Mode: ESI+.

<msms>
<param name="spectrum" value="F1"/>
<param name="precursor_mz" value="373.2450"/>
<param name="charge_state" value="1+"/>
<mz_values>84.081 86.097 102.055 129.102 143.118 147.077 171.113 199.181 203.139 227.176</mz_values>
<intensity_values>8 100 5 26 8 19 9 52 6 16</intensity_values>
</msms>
Ion C17H33N4O5+, likely [M+H]+ of C17H32N4O5; structure open. Likely class: Polypeptides. Estimated probability 0.95. Eluted at 3.1 min.
Annotated peaks: 84.081 C5H10N+; 86.097 C5H12N+; 102.055 C4H8NO2+; 129.102 C6H13N2O+; 143.118 C7H15N2O+; 147.077 C5H11N2O3+; 171.113 C8H15N2O2+; 199.181 C11H23N2O+; 203.139 C9H19N2O3+; 227.176 C12H23N2O2+

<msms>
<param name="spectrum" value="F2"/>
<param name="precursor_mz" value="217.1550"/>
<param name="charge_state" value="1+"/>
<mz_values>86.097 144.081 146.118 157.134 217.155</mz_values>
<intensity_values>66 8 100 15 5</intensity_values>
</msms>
Ion C10H21N2O3+, likely [M+H]+ of C10H20N2O3; structure open. Estimated probability 0.99. Eluted at 3.1 min.
Annotated peaks: 86.097 C5H12N+; 146.118 C7H16NO2+; 157.134 C8H17N2O+; 217.155 precursor

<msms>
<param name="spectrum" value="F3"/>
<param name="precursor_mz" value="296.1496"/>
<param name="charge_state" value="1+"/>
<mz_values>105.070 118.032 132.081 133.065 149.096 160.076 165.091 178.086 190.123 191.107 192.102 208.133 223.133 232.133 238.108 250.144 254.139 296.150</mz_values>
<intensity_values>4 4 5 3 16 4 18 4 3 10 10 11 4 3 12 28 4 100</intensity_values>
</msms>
Ion C15H22NO5+, likely [M+H]+ of C15H21NO5; structure open. Estimated probability 0.89. Eluted at 3.1 min.
Annotated peaks: 105.070 C8H9+; 132.081 C9H10N+; 133.065 C9H9O+; 149.096 C10H13O+; 160.076 C10H10NO+; 165.091 C10H13O2+; 178.086 C10H12NO2+; 190.123 C12H16NO+; 191.107 C12H15O2+; 192.102 C11H14NO2+; 208.133 C12H18NO2+; 223.133 C13H19O3+; 232.133 C14H18NO2+; 238.108 C12H16NO4+; 250.144 C14H20NO3+; 254.139 C13H20NO4+; 296.150 precursor

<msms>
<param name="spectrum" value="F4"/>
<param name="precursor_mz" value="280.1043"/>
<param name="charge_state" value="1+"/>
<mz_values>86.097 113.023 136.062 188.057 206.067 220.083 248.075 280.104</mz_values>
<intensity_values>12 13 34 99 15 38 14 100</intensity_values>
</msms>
Ion C11H14N5O4+, likely [M+H]+ of C11H13N5O4; structure open. Estimated probability 0.95. Eluted at 3.1 min.
Chance of each structure for C11H13N5O4 [M+H]+: COC(=O)CC(Nc1ncnc2nc[nH]c12)C(=O)OC (in silico), p=0.17; none of these, p=0.83
Annotated peaks: 113.023 C5H5O3+; 136.062 C5H6N5+; 188.057 C8H6N5O+; 206.067 C8H8N5O2+; 220.083 C9H10N5O2+; 280.104 precursor

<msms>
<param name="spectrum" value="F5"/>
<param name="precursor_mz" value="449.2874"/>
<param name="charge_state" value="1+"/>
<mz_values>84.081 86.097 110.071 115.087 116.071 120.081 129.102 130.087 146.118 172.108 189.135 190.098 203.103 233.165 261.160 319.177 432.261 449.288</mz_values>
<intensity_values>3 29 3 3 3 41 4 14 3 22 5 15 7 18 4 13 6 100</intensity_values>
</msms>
Ion C22H37N6O4+, likely [M+H]+ of C22H36N6O4; structure open. Estimated probability 0.96. Eluted at 3.2 min.
Annotated peaks: 84.081 C5H10N+; 86.097 C5H12N+; 110.071 C5H8N3+; 115.087 C5H11N2O+; 116.071 C5H10NO2+; 120.081 C8H10N+; 129.102 C6H13N2O+; 130.087 C6H12NO2+; 146.118 C7H16NO2+; 172.108 C7H14N3O2+; 189.135 C7H17N4O2+; 190.098 C10H12N3O+; 203.103 C8H15N2O4+; 233.165 C14H21N2O+; 261.160 C15H21N2O2+; 319.177 C16H23N4O3+; 432.261 C22H34N5O4+; 449.288 precursor

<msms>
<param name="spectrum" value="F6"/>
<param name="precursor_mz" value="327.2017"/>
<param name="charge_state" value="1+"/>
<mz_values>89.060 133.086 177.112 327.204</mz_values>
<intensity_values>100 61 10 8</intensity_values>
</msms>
Ion formula C14H31O8+; adduct and structure open. Likely class: Organooxygen compounds. Estimated probability 1.00. Eluted at 3.2 min.
Annotated peaks: 89.060 C4H9O2+; 177.112 C8H17O4+; 327.204 precursor

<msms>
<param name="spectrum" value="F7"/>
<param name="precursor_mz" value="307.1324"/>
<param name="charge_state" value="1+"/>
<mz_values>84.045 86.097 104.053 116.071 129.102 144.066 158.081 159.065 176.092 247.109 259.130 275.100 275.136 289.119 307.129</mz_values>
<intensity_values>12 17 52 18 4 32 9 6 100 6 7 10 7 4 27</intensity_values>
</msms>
Ion C12H23N2O5S+; neutral C12H22N2O5S, RDBE 3; structure open. Eluted at 3.2 min.
Annotated peaks: 84.045 C4H6NO+; 86.097 C5H12N+; 104.053 C4H10NS+; 116.071 C5H10NO2+; 129.102 C6H13N2O+; 144.066 C6H10NO3+; 158.081 C7H12NO3+; 159.065 C7H11O4+; 176.092 C7H14NO4+; 259.130 C11H19N2O5+; 307.129 precursor

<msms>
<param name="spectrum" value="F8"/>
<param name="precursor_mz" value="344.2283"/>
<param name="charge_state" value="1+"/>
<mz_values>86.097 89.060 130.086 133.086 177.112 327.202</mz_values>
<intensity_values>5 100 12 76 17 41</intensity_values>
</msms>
Best structure, with high confidence: heptaethylene glycol, OCCOCCOCCOCCOCCOCCOCCO (C14H30O8, [M+NH4]+). Likely class: Organooxygen compounds. Estimated probability 0.95. Eluted at 3.2 min.
Chance of each structure for C14H30O8 [M+NH4]+: heptaethylene glycol, OCCOCCOCCOCCOCCOCCOCCO, p=0.95; none of these, p=0.05
Annotated peaks: 89.060 C4H9O2+ (*CCOCCO); 177.112 C8H17O4+ (*CCOCCOCCOCCO); 327.202 C14H31O8+

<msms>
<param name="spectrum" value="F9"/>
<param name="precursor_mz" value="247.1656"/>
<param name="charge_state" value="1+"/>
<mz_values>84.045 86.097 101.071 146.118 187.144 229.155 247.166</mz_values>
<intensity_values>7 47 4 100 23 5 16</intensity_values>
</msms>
Ion C11H23N2O4+, likely [M+H]+ of C11H22N2O4; structure open. Estimated probability 0.99. Eluted at 3.2 min.
Chance of each structure for C11H22N2O4 [M+H]+: CCC(C)C(NC(=O)C(N)C(C)O)C(=O)OC (in silico), p=0.07; COC(=O)C(CC(C)C)NC(=O)C(N)C(C)O (in silico), p=0.06; none of these, p=0.87
Annotated peaks: 84.045 C4H6NO+; 86.097 C5H12N+; 101.071 C4H9N2O+; 146.118 C7H16NO2+; 187.144 C9H19N2O2+; 229.155 C11H21N2O3+; 247.166 precursor

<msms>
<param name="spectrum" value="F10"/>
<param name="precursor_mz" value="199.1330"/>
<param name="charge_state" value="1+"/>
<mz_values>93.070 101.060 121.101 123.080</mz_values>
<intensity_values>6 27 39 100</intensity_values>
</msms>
Ion formula C11H19O3+; adduct and structure open. Estimated probability 1.00. Eluted at 3.3 min.
Annotated peaks: 93.070 C7H9+; 101.060 C5H9O2+

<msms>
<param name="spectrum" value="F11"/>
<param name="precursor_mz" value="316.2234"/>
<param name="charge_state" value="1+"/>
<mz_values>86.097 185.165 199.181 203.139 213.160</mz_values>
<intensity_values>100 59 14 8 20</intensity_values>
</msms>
Ion C15H30N3O4+, likely [M+H]+ of C15H29N3O4; structure open. Estimated probability 0.99. Eluted at 3.3 min.
Annotated peaks: 86.097 C5H12N+; 185.165 C10H21N2O+; 199.181 C11H23N2O+; 203.139 C9H19N2O3+; 213.160 C11H21N2O2+

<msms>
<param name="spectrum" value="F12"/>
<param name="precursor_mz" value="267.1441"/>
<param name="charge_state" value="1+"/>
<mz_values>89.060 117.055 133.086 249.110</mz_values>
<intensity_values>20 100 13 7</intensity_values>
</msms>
Ion formula C11H23O7+; adduct and structure open. Likely class: Carboxylic acids and derivatives. Estimated probability 1.00. Eluted at 3.3 min.
Annotated peaks: 89.060 C4H9O2+; 117.055 C5H9O3+

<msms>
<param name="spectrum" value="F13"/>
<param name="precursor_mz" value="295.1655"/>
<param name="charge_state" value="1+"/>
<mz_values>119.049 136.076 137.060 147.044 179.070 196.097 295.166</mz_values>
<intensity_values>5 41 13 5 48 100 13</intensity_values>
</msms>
Ion C15H23N2O4+, likely [M+H]+ of C15H22N2O4; structure open. Estimated probability 0.98. Eluted at 3.3 min.
Chance of each structure for C15H22N2O4 [M+H]+: COC(=O)C(Cc1ccc(O)cc1)NC(=O)C(N)C(C)C, p=0.18; none of these, p=0.82
Annotated peaks: 119.049 C8H7O+; 136.076 C8H10NO+; 137.060 C8H9O2+; 147.044 C9H7O2+; 179.070 C10H11O3+; 196.097 C10H14NO3+; 295.166 precursor

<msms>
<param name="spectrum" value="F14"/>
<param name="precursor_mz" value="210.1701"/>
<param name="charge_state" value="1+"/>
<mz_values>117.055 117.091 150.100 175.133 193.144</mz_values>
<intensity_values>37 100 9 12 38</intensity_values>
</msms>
Ion C9H24NO4+, likely [M+NH4]+ of C9H20O4; structure open. Estimated probability 0.96. Eluted at 3.3 min.
Annotated peaks: 117.091 C6H13O2+; 175.133 C9H19O3+; 193.144 C9H21O4+

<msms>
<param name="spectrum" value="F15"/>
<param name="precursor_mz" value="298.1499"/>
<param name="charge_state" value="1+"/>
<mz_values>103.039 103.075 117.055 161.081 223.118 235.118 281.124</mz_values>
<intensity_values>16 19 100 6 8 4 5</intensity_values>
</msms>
Ion formula C11H24NO8+; adduct and structure open. Estimated probability 1.00. Eluted at 3.3 min.
Annotated peaks: 103.039 C4H7O3+; 103.075 C5H11O2+; 117.055 C5H9O3+; 161.081 C7H13O4+; 223.118 C9H19O6+; 235.118 C10H19O6+; 281.124 C11H21O8+

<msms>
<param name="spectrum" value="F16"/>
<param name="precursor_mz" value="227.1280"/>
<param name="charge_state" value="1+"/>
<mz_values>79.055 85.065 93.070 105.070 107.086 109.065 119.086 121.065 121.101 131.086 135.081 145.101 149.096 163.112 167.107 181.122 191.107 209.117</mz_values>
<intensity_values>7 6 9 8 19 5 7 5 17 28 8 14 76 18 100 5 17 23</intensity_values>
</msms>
Ion C12H19O4+, likely [M+H]+ of C12H18O4; structure open. Estimated probability 0.82. Eluted at 3.3 min.
Annotated peaks: 79.055 C6H7+; 85.065 C5H9O+; 93.070 C7H9+; 105.070 C8H9+; 107.086 C8H11+; 109.065 C7H9O+; 119.086 C9H11+; 121.065 C8H9O+; 131.086 C10H11+; 135.081 C9H11O+; 145.101 C11H13+; 149.096 C10H13O+; 163.112 C11H15O+; 167.107 C10H15O2+; 181.122 C11H17O2+; 191.107 C12H15O2+; 209.117 C12H17O3+

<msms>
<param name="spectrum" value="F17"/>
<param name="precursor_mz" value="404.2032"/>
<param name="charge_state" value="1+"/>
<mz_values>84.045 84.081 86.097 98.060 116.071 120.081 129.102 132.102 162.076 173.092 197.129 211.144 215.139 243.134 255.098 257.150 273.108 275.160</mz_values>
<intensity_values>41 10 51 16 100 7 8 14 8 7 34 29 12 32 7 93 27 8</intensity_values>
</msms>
Ion C17H30N3O8+, likely [M+H]+ of C17H29N3O8; structure open. Estimated probability 0.98. Eluted at 3.3 min.
Annotated peaks: 84.045 C4H6NO+; 84.081 C5H10N+; 86.097 C5H12N+; 98.060 C5H8NO+; 116.071 C5H10NO2+; 120.081 C8H10N+; 129.102 C6H13N2O+; 132.102 C6H14NO2+; 162.076 C6H12NO4+; 173.092 C7H13N2O3+; 197.129 C10H17N2O2+; 211.144 C11H19N2O2+; 215.139 C10H19N2O3+; 243.134 C11H19N2O4+; 255.098 C11H15N2O5+; 257.150 C12H21N2O4+; 273.108 C11H17N2O6+; 275.160 C12H23N2O5+

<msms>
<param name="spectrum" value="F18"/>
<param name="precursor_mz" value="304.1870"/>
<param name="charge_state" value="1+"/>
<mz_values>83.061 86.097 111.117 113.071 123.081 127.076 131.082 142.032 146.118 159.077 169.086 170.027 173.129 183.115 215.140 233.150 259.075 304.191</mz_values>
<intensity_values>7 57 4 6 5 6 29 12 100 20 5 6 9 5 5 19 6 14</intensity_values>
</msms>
Ion C13H26N3O5+, likely [M+H]+ of C13H25N3O5; structure open. Estimated probability 0.81. Eluted at 3.3 min.
Annotated peaks: 83.061 C4H7N2+; 86.097 C5H12N+; 111.117 C8H15+; 113.071 C5H9N2O+; 127.076 C7H11O2+; 131.082 C5H11N2O2+; 146.118 C7H16NO2+; 159.077 C6H11N2O3+; 169.086 C9H13O3+; 173.129 C8H17N2O2+; 215.140 C10H19N2O3+; 233.150 C10H21N2O4+

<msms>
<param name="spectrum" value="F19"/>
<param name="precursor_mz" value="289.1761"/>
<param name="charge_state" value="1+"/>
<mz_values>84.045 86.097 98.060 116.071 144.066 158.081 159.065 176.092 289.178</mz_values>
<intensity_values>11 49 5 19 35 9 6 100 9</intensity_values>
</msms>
Ion C13H25N2O5+, likely [M+H]+ of C13H24N2O5; structure open. Estimated probability 1.00. Eluted at 3.3 min.
Annotated peaks: 84.045 C4H6NO+; 86.097 C5H12N+; 98.060 C5H8NO+; 116.071 C5H10NO2+; 144.066 C6H10NO3+; 158.081 C7H12NO3+; 159.065 C7H11O4+; 176.092 C7H14NO4+; 289.178 precursor

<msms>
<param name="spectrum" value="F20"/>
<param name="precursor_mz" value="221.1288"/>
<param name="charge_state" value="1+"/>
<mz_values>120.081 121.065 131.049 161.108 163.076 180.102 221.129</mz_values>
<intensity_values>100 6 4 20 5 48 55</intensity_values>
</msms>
Best ion formula, uncertain: C12H17N2O2+. Estimated probability 0.69. Eluted at 3.4 min.
Annotated peaks: 120.081 C8H10N+; 121.065 C8H9O+; 131.049 C9H7O+; 161.108 C10H13N2+; 163.076 C10H11O2+; 180.102 C10H14NO2+; 221.129 precursor

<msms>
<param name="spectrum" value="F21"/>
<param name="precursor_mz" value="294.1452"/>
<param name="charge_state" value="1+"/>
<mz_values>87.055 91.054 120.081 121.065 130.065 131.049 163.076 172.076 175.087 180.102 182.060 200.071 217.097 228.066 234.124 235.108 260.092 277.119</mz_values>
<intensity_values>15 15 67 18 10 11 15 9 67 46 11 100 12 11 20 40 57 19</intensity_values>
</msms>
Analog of asparaginyl-phenylalanine (NC(=O)CC(N)C(=O)NC(Cc1ccccc1)C(=O)O); mass difference +14.0157, +CH2. Likely C14H19N3O4, observed as [M+H]+. Suggests one more CH2 (methylated form or homolog). Eluted at 3.4 min.
Annotated peaks: 87.055 C3H7N2O+; 91.054 C7H7+; 120.081 C8H10N+; 121.065 C8H9O+; 130.065 C9H8N+; 131.049 C9H7O+; 163.076 C10H11O2+; 172.076 C11H10NO+; 175.087 C10H11N2O+; 180.102 C10H14NO2+; 182.060 C12H8NO+; 200.071 C12H10NO2+; 217.097 C12H13N2O2+; 234.124 C12H16N3O2+; 235.108 C12H15N2O3+; 277.119 C14H17N2O4+

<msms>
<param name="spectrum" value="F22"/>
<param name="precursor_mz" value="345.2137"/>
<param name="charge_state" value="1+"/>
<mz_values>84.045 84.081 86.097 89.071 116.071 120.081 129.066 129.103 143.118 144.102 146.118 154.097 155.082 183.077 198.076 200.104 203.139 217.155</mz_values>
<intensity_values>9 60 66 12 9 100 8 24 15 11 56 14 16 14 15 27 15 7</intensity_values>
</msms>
Ion C15H29N4O5+, likely [M+H]+ of C15H28N4O5; structure open. Likely class: Polypeptides. Estimated probability 0.96. Eluted at 3.4 min.
Annotated peaks: 84.045 C4H6NO+; 84.081 C5H10N+; 86.097 C5H12N+; 89.071 C3H9N2O+; 116.071 C5H10NO2+; 120.081 C8H10N+; 129.066 C5H9N2O2+; 129.103 C6H13N2O+; 143.118 C7H15N2O+; 144.102 C7H14NO2+; 146.118 C7H16NO2+; 154.097 C7H12N3O+; 155.082 C7H11N2O2+; 183.077 C8H11N2O3+; 198.076 C9H12NO4+; 200.104 C8H14N3O3+; 203.139 C9H19N2O3+; 217.155 C10H21N2O3+

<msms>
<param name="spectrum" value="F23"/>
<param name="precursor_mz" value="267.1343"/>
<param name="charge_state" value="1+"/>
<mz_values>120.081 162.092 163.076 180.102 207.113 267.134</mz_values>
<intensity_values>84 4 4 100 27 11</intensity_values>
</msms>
Level 3: related to the [M+H]+ ion of 3-hydroxypentanoyl phenylalanine, CCC(O)CC(=O)NC(Cc1ccccc1)C(=O)O, with +N -CH (+0.9952 Da). So [M+H]+ of C13H18N2O4. The scaffold is a hypothesis. Eluted at 3.4 min.
Annotated peaks: 120.081 C8H10N+; 163.076 C10H11O2+; 180.102 C10H14NO2+; 207.113 C11H15N2O2+; 267.134 precursor

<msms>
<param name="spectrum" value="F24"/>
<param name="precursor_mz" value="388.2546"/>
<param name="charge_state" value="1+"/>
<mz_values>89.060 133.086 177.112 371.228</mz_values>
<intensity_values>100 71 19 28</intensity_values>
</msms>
Best structure, with high confidence: Octaethylene glycol, OCCOCCOCCOCCOCCOCCOCCOCCO (C16H34O9, [M+NH4]+). Estimated probability 0.91. Eluted at 3.4 min.
Chance of each structure for C16H34O9 [M+NH4]+: Octaethylene glycol, OCCOCCOCCOCCOCCOCCOCCOCCO, p=0.91; none of these, p=0.09
Annotated peaks: 89.060 C4H9O2+ (*CCOCCO); 177.112 C8H17O4+ (*CCOCCOCCOCCO); 371.228 C16H35O9+

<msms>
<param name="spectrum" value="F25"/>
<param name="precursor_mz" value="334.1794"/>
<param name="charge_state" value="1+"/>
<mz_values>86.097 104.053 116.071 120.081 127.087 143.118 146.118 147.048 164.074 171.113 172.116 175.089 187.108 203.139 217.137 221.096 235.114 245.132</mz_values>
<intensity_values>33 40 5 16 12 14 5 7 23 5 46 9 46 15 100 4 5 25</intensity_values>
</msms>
Ion C14H28N3O4S+, likely [M+H]+ of C14H27N3O4S; structure open. Estimated probability 0.91. Eluted at 3.4 min.
Chance of each structure for C14H27N3O4S [M+H]+: Met-Leu-Ala, CSCCC(N)C(=O)NC(CC(C)C)C(=O)NC(C)C(=O)O, p=0.13; Met-Ile-Ala, CCC(C)C(NC(=O)C(N)CCSC)C(=O)NC(C)C(=O)O, p=0.09; none of these, p=0.78
Annotated peaks: 86.097 C5H12N+; 104.053 C4H10NS+; 116.071 C5H10NO2+; 120.081 C8H10N+; 127.087 C6H11N2O+; 143.118 C7H15N2O+; 146.118 C7H16NO2+; 147.048 C6H11O2S+; 164.074 C6H14NO2S+; 171.113 C8H15N2O2+; 172.116 C9H18NS+; 175.089 C7H15N2OS+; 187.108 C8H15N2O3+; 203.139 C9H19N2O3+; 217.137 C10H21N2OS+; 221.096 C8H17N2O3S+; 245.132 C11H21N2O2S+

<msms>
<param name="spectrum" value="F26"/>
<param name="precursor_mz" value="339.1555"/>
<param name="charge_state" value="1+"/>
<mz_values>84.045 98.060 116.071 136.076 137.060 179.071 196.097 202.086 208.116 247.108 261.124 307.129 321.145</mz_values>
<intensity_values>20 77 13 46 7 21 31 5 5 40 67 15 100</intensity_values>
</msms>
Ion C16H23N2O6+, likely [M+H]+ of C16H22N2O6; structure open. Likely class: Carboxylic acids and derivatives. Estimated probability 0.96. Eluted at 3.4 min.
Annotated peaks: 84.045 C4H6NO+; 98.060 C5H8NO+; 116.071 C5H10NO2+; 136.076 C8H10NO+; 137.060 C8H9O2+; 179.071 C10H11O3+; 196.097 C10H14NO3+; 202.086 C12H12NO2+; 247.108 C13H15N2O3+; 261.124 C14H17N2O3+; 307.129 C15H19N2O5+; 321.145 C16H21N2O5+

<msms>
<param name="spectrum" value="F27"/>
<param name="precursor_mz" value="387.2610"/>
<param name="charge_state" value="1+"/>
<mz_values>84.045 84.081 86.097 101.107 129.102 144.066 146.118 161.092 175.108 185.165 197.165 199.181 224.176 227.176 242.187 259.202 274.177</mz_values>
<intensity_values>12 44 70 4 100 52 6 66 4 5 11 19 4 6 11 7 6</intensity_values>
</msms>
Level 3: related to the [M+H]+ ion of isoleucylisoleucyllysine, CCC(C)C(N)C(=O)NC(C(=O)NC(CCCCN)C(=O)O)C(C)CC, with +O -H2 (+13.9793 Da). That gives C18H34N4O5 ([M+H]+). Reads as CH2 oxidized to a carbonyl. The link is tentative. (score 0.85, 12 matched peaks). Eluted at 3.4 min.
Annotated peaks: 84.045 C4H6NO+; 84.081 C5H10N+; 86.097 C5H12N+; 101.107 C5H13N2+; 129.102 C6H13N2O+; 144.066 C6H10NO3+; 161.092 C6H13N2O3+; 199.181 C11H23N2O+; 227.176 C12H23N2O2+; 242.187 C12H24N3O2+; 274.177 C12H24N3O4+

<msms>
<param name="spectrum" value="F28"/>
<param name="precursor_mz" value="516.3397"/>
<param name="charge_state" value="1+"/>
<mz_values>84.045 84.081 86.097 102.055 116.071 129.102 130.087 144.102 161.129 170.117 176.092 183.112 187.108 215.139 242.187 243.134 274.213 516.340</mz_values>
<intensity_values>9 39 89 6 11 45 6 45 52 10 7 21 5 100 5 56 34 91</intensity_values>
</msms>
Ion C24H46N5O7+, likely [M+H]+ of C24H45N5O7; structure open. Estimated probability 0.98. Eluted at 3.5 min.
Annotated peaks: 84.045 C4H6NO+; 84.081 C5H10N+; 86.097 C5H12N+; 102.055 C4H8NO2+; 116.071 C5H10NO2+; 129.102 C6H13N2O+; 130.087 C6H12NO2+; 144.102 C7H14NO2+; 161.129 C7H17N2O2+; 170.117 C9H16NO2+; 176.092 C7H14NO4+; 183.112 C7H13N5O+•; 187.108 C8H15N2O3+; 215.139 C10H19N2O3+; 242.187 C12H24N3O2+; 243.134 C11H19N2O4+; 274.213 C13H28N3O3+; 516.340 precursor

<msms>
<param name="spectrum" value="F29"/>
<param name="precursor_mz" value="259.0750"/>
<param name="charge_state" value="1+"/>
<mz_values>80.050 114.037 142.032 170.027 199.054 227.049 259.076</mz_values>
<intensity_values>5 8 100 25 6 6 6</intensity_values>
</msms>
Ion C10H15N2O4S+, likely [M+H]+ of C10H14N2O4S; structure open. Likely class: Carboxylic acids and derivatives. Estimated probability 0.98. Eluted at 3.5 min.
Annotated peaks: 80.050 C5H6N+; 114.037 C5H8NS+; 142.032 C6H8NOS+; 170.027 C7H8NO2S+; 199.054 C8H11N2O2S+; 227.049 C9H11N2O3S+; 259.076 precursor

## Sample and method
Sample origin: Pseudo-nitzschia cuspidata
MS platform: Q Exactive
Method: Q Exactive
Treatment: jasmonic acid
Data set: 220420 PcuspJA EnvMetabOrbi
Tags: Ocean
MassIVE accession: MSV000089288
